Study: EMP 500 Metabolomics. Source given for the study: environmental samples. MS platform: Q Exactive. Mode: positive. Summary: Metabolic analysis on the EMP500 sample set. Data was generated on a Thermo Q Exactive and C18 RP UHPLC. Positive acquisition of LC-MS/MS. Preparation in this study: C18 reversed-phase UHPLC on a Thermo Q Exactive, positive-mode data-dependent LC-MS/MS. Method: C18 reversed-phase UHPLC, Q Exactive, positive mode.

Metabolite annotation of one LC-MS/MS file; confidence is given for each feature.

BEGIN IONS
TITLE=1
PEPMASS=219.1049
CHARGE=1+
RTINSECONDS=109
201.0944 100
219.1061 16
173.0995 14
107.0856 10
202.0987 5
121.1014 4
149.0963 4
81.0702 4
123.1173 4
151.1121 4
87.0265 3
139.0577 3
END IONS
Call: C10H19O3S+; most likely C10H18O3S as [M+H]+. No structure assigned. Confidence 0.98.
Peaks:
- 107.0856 C8H11+
- 121.1014 C9H13+
- 149.0963 C10H13O+
- 173.0995 C9H17OS+
- 201.0944 C10H17O2S+
- 219.1061 C10H19O3S+ (precursor)

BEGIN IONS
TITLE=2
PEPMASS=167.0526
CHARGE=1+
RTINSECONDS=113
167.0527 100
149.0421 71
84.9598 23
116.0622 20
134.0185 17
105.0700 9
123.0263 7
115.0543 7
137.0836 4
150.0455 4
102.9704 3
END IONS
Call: Composition C9H11OS+; not identified further. Confidence 1.00.
Peaks:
- 105.0700 C8H9+
- 115.0543 C9H7+
- 116.0622 C9H8+•
- 123.0263 C7H7S+
- 134.0185 C8H6S+•
- 149.0421 C9H9S+
- 167.0527 C9H11OS+ (precursor)

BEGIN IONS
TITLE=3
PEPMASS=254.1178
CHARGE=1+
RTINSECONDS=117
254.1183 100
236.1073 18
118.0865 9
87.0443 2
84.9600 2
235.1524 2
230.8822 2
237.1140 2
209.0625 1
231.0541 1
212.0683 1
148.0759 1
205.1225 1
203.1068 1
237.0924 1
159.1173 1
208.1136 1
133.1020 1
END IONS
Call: Composition C16H16NO2+; not identified further. Confidence 0.94.
Peaks:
- 87.0443 C4H7O2+
- 148.0759 C9H10NO+
- 236.1073 C16H14NO+
- 237.1140 C16H15NO+•
- 254.1183 C16H16NO2+ (precursor)

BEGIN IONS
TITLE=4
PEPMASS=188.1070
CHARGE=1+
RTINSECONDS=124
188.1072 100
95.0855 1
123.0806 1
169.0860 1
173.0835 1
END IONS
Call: Composition C12H14NO+; not identified further. Confidence 0.95.
Peaks:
- 95.0855 C7H11+
- 123.0806 C8H11O+
- 173.0835 C11H11NO+•
- 188.1072 C12H14NO+ (precursor)

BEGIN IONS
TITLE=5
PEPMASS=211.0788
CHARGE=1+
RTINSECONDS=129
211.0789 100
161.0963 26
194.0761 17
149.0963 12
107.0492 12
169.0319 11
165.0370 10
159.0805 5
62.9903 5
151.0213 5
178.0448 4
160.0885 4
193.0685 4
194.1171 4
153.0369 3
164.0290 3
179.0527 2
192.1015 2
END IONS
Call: Composition C11H15O2S+; not identified further. Confidence 0.99.
Peaks:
- 62.9903 CH3OS+
- 107.0492 C7H7O+
- 149.0963 C10H13O+
- 151.0213 C8H7OS+
- 153.0369 C8H9OS+
- 159.0805 C11H11O+
- 160.0885 C11H12O+•
- 161.0963 C11H13O+
- 164.0290 C9H8OS+•
- 165.0370 C9H9OS+
- 169.0319 C8H9O2S+
- 178.0448 C10H10OS+•
- 179.0527 C10H11OS+
- 193.0685 C11H13OS+
- 194.0761 C11H14OS+•
- 211.0789 C11H15O2S+ (precursor)

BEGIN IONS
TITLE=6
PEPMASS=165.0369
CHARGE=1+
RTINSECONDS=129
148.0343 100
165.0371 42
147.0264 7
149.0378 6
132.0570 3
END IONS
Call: Composition C9H9OS+; not identified further. Confidence 0.98.
Peaks:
- 147.0264 C9H7S+
- 148.0343 C9H8S+•
- 165.0371 C9H9OS+ (precursor)

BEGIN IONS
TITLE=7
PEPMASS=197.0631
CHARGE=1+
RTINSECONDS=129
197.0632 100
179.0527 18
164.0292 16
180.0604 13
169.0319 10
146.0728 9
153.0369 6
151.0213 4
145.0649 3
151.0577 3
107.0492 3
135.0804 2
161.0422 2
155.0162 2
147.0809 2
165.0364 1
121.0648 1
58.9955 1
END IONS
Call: Composition C10H13O2S+; not identified further. Confidence 0.98.
Peaks:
- 58.9955 C2H3S+
- 107.0492 C7H7O+
- 121.0648 C8H9O+
- 135.0804 C9H11O+
- 145.0649 C10H9O+
- 146.0728 C10H10O+•
- 147.0809 C10H11O+
- 151.0213 C8H7OS+
- 151.0577 C9H11S+
- 153.0369 C8H9OS+
- 155.0162 C7H7O2S+
- 161.0422 C10H9S+
- 164.0292 C9H8OS+•
- 165.0364 C9H9OS+
- 169.0319 C8H9O2S+
- 179.0527 C10H11OS+
- 180.0604 C10H12OS+•
- 197.0632 C10H13O2S+ (precursor)

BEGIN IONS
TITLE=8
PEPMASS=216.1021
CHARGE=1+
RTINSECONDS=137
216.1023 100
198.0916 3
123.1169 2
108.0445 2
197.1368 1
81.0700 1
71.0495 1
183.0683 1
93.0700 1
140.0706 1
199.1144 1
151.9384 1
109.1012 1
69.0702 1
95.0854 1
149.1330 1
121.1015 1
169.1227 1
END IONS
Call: Composition C13H14NO2+; not identified further. Confidence 0.94.
Peaks:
- 69.0702 C5H9+
- 71.0495 C4H7O+
- 81.0700 C6H9+
- 93.0700 C7H9+
- 95.0854 C7H11+
- 108.0445 C6H6NO+
- 140.0706 C7H10NO2+
- 183.0683 C12H9NO+•
- 198.0916 C13H12NO+
- 216.1023 C13H14NO2+ (precursor)

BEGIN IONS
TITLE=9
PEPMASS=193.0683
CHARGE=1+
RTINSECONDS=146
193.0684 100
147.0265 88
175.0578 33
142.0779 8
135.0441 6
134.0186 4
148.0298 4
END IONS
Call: Composition C11H13OS+; not identified further. Confidence 1.00.
Peaks:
- 147.0265 C9H7S+
- 175.0578 C11H11S+
- 193.0684 C11H13OS+ (precursor)

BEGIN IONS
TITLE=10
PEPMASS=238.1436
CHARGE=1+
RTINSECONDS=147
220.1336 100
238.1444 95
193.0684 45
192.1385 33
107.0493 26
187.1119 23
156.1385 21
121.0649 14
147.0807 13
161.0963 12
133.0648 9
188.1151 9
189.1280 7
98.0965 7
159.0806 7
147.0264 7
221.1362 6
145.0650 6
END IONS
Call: Composition C13H20NO3+; not identified further. Confidence 0.96.
Peaks:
- 98.0965 C6H12N+
- 107.0493 C7H7O+
- 121.0649 C8H9O+
- 133.0648 C9H9O+
- 145.0650 C10H9O+
- 147.0807 C10H11O+
- 156.1385 C9H18NO+
- 159.0806 C11H11O+
- 161.0963 C11H13O+
- 192.1385 C12H18NO+
- 220.1336 C13H18NO2+
- 238.1444 C13H20NO3+ (precursor)

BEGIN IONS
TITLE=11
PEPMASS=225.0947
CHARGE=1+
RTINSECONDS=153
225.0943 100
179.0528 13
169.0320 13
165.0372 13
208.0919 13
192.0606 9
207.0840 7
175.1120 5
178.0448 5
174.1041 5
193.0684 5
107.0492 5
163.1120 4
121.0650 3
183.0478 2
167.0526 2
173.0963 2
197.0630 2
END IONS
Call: Composition C12H17O2S+; not identified further. Confidence 0.99.
Peaks:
- 107.0492 C7H7O+
- 121.0650 C8H9O+
- 163.1120 C11H15O+
- 165.0372 C9H9OS+
- 167.0526 C9H11OS+
- 169.0320 C8H9O2S+
- 173.0963 C12H13O+
- 174.1041 C12H14O+•
- 175.1120 C12H15O+
- 178.0448 C10H10OS+•
- 179.0528 C10H11OS+
- 183.0478 C9H11O2S+
- 192.0606 C11H12OS+•
- 193.0684 C11H13OS+
- 197.0630 C10H13O2S+
- 207.0840 C12H15OS+
- 208.0919 C12H16OS+•
- 225.0943 C12H17O2S+ (precursor)

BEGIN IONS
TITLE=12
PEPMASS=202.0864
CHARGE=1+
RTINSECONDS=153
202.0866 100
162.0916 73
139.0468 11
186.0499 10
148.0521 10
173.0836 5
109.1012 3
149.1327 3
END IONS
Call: Best ion formula, uncertain: C12H12NO2+. Confidence 0.56.
Peaks:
- 148.0521 C9H8O2+•
- 202.0866 C12H12NO2+ (precursor)

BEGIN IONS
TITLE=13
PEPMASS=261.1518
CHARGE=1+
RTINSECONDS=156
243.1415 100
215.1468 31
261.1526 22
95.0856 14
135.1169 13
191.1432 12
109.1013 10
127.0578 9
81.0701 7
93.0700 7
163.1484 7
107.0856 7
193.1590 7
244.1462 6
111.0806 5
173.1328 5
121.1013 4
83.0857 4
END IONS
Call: Best ion formula, uncertain: C13H25O3S+. Confidence 0.87.
Peaks:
- 81.0701 C6H9+
- 83.0857 C6H11+
- 93.0700 C7H9+
- 95.0856 C7H11+
- 107.0856 C8H11+
- 109.1013 C8H13+
- 111.0806 C7H11O+
- 121.1013 C9H13+
- 127.0578 C7H11S+
- 135.1169 C10H15+
- 163.1484 C12H19+
- 173.1328 C13H17+
- 191.1432 C13H19O+
- 193.1590 C13H21O+
- 215.1468 C12H23OS+
- 243.1415 C13H23O2S+
- 261.1526 C13H25O3S+ (precursor)

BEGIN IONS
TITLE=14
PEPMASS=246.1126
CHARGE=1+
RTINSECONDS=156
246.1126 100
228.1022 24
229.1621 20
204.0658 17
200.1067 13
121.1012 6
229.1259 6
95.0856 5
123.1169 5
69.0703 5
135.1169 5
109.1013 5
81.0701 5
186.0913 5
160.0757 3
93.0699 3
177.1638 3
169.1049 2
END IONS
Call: Composition C14H16NO3+; not identified further. Confidence 1.00.
Peaks:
- 69.0703 C5H9+
- 81.0701 C6H9+
- 93.0699 C7H9+
- 95.0856 C7H11+
- 109.1013 C8H13+
- 121.1012 C9H13+
- 160.0757 C10H10NO+
- 186.0913 C12H12NO+
- 200.1067 C13H14NO+
- 204.0658 C11H10NO3+
- 228.1022 C14H14NO2+
- 246.1126 C14H16NO3+ (precursor)

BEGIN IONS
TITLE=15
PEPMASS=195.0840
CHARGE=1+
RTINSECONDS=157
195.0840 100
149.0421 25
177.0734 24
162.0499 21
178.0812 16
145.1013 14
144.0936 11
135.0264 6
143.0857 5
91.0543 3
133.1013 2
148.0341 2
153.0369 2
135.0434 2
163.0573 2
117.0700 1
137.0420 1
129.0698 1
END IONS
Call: Composition C11H15OS+; not identified further. Confidence 1.00.
Peaks:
- 91.0543 C7H7+
- 117.0700 C9H9+
- 129.0698 C10H9+
- 133.1013 C10H13+
- 135.0264 C8H7S+
- 137.0420 C8H9S+
- 143.0857 C11H11+
- 144.0936 C11H12+•
- 145.1013 C11H13+
- 149.0421 C9H9S+
- 153.0369 C8H9OS+
- 162.0499 C10H10S+•
- 163.0573 C10H11S+
- 177.0734 C11H13S+
- 178.0812 C11H14S+•
- 195.0840 C11H15OS+ (precursor)

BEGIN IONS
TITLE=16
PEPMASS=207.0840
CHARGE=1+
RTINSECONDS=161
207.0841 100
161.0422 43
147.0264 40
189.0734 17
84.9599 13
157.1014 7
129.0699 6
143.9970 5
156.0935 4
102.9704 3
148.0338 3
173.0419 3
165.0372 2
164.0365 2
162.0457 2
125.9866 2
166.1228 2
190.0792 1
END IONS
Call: Composition C12H15OS+; not identified further. Confidence 0.98.
Peaks:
- 129.0699 C10H9+
- 147.0264 C9H7S+
- 157.1014 C12H13+
- 161.0422 C10H9S+
- 165.0372 C9H9OS+
- 173.0419 C11H9S+
- 189.0734 C12H13S+
- 207.0841 C12H15OS+ (precursor)

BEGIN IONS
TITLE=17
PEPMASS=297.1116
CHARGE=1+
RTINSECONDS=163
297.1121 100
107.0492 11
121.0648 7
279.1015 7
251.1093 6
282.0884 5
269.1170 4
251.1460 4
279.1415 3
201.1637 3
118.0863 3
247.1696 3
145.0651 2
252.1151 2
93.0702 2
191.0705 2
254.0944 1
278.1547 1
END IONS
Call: Composition C18H17O4+; not identified further. Confidence 0.95.
Peaks:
- 93.0702 C7H9+
- 107.0492 C7H7O+
- 121.0648 C8H9O+
- 145.0651 C10H9O+
- 191.0705 C11H11O3+
- 254.0944 C16H14O3+•
- 269.1170 C17H17O3+
- 279.1015 C18H15O3+
- 282.0884 C17H14O4+•
- 297.1121 C18H17O4+ (precursor)

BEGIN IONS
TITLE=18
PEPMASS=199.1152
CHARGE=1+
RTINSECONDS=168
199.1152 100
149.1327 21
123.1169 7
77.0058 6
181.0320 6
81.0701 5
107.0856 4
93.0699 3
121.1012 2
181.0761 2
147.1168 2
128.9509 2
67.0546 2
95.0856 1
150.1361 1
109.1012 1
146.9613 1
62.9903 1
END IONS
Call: Composition C11H19OS+; not identified further. Confidence 0.99.
Peaks:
- 62.9903 CH3OS+
- 67.0546 C5H7+
- 77.0058 C2H5OS+
- 81.0701 C6H9+
- 93.0699 C7H9+
- 95.0856 C7H11+
- 107.0856 C8H11+
- 109.1012 C8H13+
- 121.1012 C9H13+
- 123.1169 C9H15+
- 147.1168 C11H15+
- 149.1327 C11H17+
- 199.1152 C11H19OS+ (precursor)

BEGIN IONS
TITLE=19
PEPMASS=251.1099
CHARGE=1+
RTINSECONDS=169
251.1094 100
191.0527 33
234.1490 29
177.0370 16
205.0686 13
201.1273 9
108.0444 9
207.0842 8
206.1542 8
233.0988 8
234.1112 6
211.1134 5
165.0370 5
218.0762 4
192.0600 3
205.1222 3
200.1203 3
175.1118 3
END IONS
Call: Composition C14H19O2S+; not identified further. Confidence 0.98.
Peaks:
- 165.0370 C9H9OS+
- 175.1118 C12H15O+
- 177.0370 C10H9OS+
- 191.0527 C11H11OS+
- 201.1273 C14H17O+
- 205.0686 C12H13OS+
- 205.1222 C13H17O2+
- 207.0842 C12H15OS+
- 218.0762 C13H14OS+•
- 233.0988 C14H17OS+
- 251.1094 C14H19O2S+ (precursor)

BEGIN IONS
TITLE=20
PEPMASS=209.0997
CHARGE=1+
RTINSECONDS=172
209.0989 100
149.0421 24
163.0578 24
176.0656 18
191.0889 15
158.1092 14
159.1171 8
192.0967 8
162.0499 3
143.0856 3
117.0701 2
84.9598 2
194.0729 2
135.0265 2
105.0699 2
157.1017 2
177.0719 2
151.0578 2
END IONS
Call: Composition C12H17OS+; not identified further. Confidence 0.99.
Peaks:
- 105.0699 C8H9+
- 117.0701 C9H9+
- 135.0265 C8H7S+
- 143.0856 C11H11+
- 149.0421 C9H9S+
- 151.0578 C9H11S+
- 157.1017 C12H13+
- 158.1092 C12H14+•
- 159.1171 C12H15+
- 162.0499 C10H10S+•
- 163.0578 C10H11S+
- 176.0656 C11H12S+•
- 191.0889 C12H15S+
- 192.0967 C12H16S+•
- 209.0989 C12H17OS+ (precursor)

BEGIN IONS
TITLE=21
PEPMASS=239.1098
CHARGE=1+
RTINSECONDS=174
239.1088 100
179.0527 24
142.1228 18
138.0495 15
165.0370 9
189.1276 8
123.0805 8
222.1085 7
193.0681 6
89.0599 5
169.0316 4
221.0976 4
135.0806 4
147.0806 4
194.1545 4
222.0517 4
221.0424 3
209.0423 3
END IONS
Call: Composition C13H19O2S+; not identified further. Another ion of the same compound would help confirm this. Confidence 0.94.
Peaks:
- 123.0805 C8H11O+
- 135.0806 C9H11O+
- 138.0495 C8H10S+•
- 147.0806 C10H11O+
- 165.0370 C9H9OS+
- 169.0316 C8H9O2S+
- 179.0527 C10H11OS+
- 189.1276 C13H17O+
- 193.0681 C11H13OS+
- 222.1085 C13H18OS+•
- 239.1088 C13H19O2S+ (precursor)

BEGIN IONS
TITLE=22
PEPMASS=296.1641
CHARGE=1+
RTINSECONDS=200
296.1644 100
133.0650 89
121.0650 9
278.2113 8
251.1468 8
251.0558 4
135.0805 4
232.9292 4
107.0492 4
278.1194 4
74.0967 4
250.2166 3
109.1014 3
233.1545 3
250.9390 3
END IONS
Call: Composition C19H22NO2+; not identified further. Confidence 0.99.
Peaks:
- 107.0492 C7H7O+
- 121.0650 C8H9O+
- 133.0650 C9H9O+
- 135.0805 C9H11O+
- 296.1644 C19H22NO2+ (precursor)

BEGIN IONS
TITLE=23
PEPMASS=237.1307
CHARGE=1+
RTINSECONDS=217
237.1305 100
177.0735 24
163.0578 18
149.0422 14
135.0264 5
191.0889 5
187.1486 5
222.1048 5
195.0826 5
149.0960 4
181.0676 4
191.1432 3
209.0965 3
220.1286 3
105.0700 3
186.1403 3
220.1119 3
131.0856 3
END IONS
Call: Composition C14H21OS+; not identified further. Confidence 0.99.
Peaks:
- 105.0700 C8H9+
- 131.0856 C10H11+
- 135.0264 C8H7S+
- 149.0422 C9H9S+
- 149.0960 C10H13O+
- 163.0578 C10H11S+
- 177.0735 C11H13S+
- 181.0676 C10H13OS+
- 186.1403 C14H18+•
- 187.1486 C14H19+
- 191.0889 C12H15S+
- 191.1432 C13H19O+
- 220.1286 C14H20S+•
- 237.1305 C14H21OS+ (precursor)

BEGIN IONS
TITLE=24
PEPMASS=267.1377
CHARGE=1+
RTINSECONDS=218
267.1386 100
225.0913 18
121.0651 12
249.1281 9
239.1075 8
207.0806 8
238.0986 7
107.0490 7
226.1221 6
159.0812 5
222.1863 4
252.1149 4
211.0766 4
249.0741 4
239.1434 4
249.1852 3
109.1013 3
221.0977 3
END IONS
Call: Composition C18H19O2+; not identified further. Confidence 1.00.
Peaks:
- 107.0490 C7H7O+
- 109.1013 C8H13+
- 121.0651 C8H9O+
- 159.0812 C11H11O+
- 207.0806 C15H11O+
- 211.0766 C14H11O2+
- 225.0913 C15H13O2+
- 238.0986 C16H14O2+•
- 239.1075 C16H15O2+
- 239.1434 C17H19O+
- 249.1281 C18H17O+
- 252.1149 C17H16O2+•
- 267.1386 C18H19O2+ (precursor)

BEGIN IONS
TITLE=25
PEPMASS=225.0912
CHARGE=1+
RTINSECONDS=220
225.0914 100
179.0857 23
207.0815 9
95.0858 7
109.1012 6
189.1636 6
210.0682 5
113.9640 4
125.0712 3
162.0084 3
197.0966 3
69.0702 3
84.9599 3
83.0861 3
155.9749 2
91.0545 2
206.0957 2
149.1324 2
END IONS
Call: Composition C15H13O2+; not identified further. Confidence 1.00.
Peaks:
- 91.0545 C7H7+
- 179.0857 C14H11+
- 197.0966 C14H13O+
- 207.0815 C15H11O+
- 210.0682 C14H10O2+•
- 225.0914 C15H13O2+ (precursor)

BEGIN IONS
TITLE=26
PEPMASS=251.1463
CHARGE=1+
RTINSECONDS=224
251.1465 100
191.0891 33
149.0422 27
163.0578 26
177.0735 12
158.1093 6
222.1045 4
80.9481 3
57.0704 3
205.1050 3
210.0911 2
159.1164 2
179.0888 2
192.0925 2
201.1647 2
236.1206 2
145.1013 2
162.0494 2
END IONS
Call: Composition C15H23OS+; not identified further. Confidence 0.91.
Peaks:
- 57.0704 C4H9+
- 145.1013 C11H13+
- 149.0422 C9H9S+
- 158.1093 C12H14+•
- 159.1164 C12H15+
- 163.0578 C10H11S+
- 177.0735 C11H13S+
- 179.0888 C11H15S+
- 191.0891 C12H15S+
- 201.1647 C15H21+
- 205.1050 C13H17S+
- 251.1465 C15H23OS+ (precursor)

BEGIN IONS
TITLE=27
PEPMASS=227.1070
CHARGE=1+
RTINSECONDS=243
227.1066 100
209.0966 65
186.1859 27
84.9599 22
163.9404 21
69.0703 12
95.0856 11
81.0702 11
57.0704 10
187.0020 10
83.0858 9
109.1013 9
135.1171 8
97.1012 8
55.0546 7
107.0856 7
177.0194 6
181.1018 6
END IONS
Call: Composition C15H15O2+; not identified further. Confidence 0.98.
Peaks:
- 55.0546 C4H7+
- 57.0704 C4H9+
- 69.0703 C5H9+
- 81.0702 C6H9+
- 95.0856 C7H11+
- 107.0856 C8H11+
- 181.1018 C14H13+
- 209.0966 C15H13O+
- 227.1066 C15H15O2+ (precursor)
